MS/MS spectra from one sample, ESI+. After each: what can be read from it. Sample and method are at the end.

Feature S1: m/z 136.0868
strong (>30%): 109.076 [C6H9N2+ loss of HCN] 136.087 [precursor]
medium (5-30%): 91.000 91.054 95.060 [C5H7N2+ loss of C2H3N] 119.060 [C7H7N2+ loss of NH3]
weak (<5%): 68.050 85.892 94.065 [C6H8N+ loss of CH2N2] 96.055 [C4H6N3+ loss of C3H4] 96.068 100.006 121.957 126.972
Call: The ion is C7H10N3+. Estimated probability 1.00. RT 8.7 min.

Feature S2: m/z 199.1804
strong (>30%): 74.097 [C4H12N+] 117.960 199.180 [precursor]
medium (5-30%): 83.086 [C6H11+] 100.076 [C5H10NO+ loss of C6H13N] 123.093 128.951 129.978 133.975 135.970 146.961 158.154 [C9H20NO+ loss of C2H3N]
weak (<5%): 149.117
Call: Ion C11H23N2O+, likely [M+H]+ of C11H22N2O; structure open. Class: Organic carbonic acids and derivatives. Estimated probability 0.98. RT 8.7 min.
Chance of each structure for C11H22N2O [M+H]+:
  3-cyclohexyl-1,1-diethylurea, CCN(CC)C(=O)NC1CCCCC1, p=35%
  other, p=65%

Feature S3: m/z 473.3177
strong (>30%): 305.130 [C17H22O3P+] 361.193 [C21H30O3P+] 417.256 [C25H38O3P+ loss of C4H8]
medium (5-30%): 57.070 [C4H9+] 249.067 [C13H14O3P+] 362.196 418.257 473.318 [precursor]
Call: Ion C29H46O3P+, likely [M+H]+ of C29H45O3P; structure open. Class: Benzene and substituted derivatives. Estimated probability 0.94. RT 8.8 min.
Chance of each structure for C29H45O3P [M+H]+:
  CC(C)(C)c1ccc(OP(C)(=O)Oc2ccc(C(C)(C)C)cc2C(C)(C)C)c(C(C)(C)C)c1, p=25%
  bis(2,4-ditert-butylphenyl) methyl phosphite, COP(Oc1ccc(C(C)(C)C)cc1C(C)(C)C)Oc1ccc(C(C)(C)C)cc1C(C)(C)C, p=14%
  Cc1cc(C(C)(C)C)c(OP(O)Oc2ccc(C(C)(C)C)cc2C(C)(C)C)c(C(C)(C)C)c1, p=11%
  other, p=50%

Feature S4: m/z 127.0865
strong (>30%): 59.061 [C2H7N2+ loss of C4H4O] 85.040 [C3H5N2O+ loss of C3H6] 85.076 [C4H9N2+ loss of C2H2O] 127.087 [precursor]
medium (5-30%): 58.066 [C3H8N+ loss of C3H3NO] 68.050 [C4H6N+ loss of C2H5NO] 69.034 [C4H5O+ loss of C2H6N2] 82.065 [C5H8N+ loss of CH3NO] 84.056 86.060 [C4H8NO+ loss of C2H3N] 99.092 [C5H11N2+ loss of CO] 109.076 [C6H9N2+ loss of H2O]
weak (<5%): 83.086 110.060 [C6H8NO+ loss of NH3]
Call: The ion is C6H11N2O+. Estimated probability 1.00. RT 9.0 min.

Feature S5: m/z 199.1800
strong (>30%): 74.097 [C4H12N+] 100.076 [C5H10NO+ loss of C6H13N] 158.154 [C9H20NO+ loss of C2H3N] 199.180 [precursor]
medium (5-30%): 63.008 76.977 79.106 90.976
Call: The ion is C11H23N2O+. Class: Organic carbonic acids and derivatives. Estimated probability 1.00. RT 9.3 min.

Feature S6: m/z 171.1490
strong (>30%): 72.045 [C3H6NO+ loss of C6H13N] 89.071 [C3H9N2O+ loss of C6H10] 171.149 [precursor]
medium (5-30%): 83.086 [C6H11+ loss of C3H8N2O]
weak (<5%): 55.055 [C4H7+] 59.061 [C2H7N2+] 71.061 [C3H7N2+] 111.092 [C6H11N2+ loss of C3H8O] 115.999 130.061 148.898
Call: Ion C9H19N2O+, likely [M+H]+ of C9H18N2O; structure open. Estimated probability 0.90. RT 9.4 min.
Chance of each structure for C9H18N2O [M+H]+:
  3-Cyclohexyl-1,1-dimethylurea, CN(C)C(=O)NC1CCCCC1, p=23%
  other, p=77%

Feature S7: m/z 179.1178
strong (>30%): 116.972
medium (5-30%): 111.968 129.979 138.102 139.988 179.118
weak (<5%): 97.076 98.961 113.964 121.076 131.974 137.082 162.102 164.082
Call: Unassigned. RT 9.5 min.

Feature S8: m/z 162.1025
strong (>30%): 162.103 [precursor]
weak (<5%): 53.978 99.059 122.071 [C6H8N3+ loss of C3H4] 135.092 [C8H11N2+ loss of HCN]
Call: Ion C9H12N3+, likely [M+H]+ of C9H11N3; structure open. Estimated probability 0.90. RT 9.5 min.
Chance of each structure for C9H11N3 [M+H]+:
  4,8-dimethyl-3,8a-dihydropyrido[3,2-d]pyrimidine, CC1=CC=NC2=C(C)NC=NC12, p=10%
  Nc1cnc2c(c1)C1CC1CN2, p=6%
  3,5,7-trimethylpyrazolo[1,5-a]pyrimidine, Cc1cc(C)n2ncc(C)c2n1, p=5%
  other, p=79%

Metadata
Sample origin: Homo sapiens
Acquired on: Q Exactive
This injection: extract: 80% methanol; material: saliva; time: 16:00 h
Project: SEED - Saliva Dataset
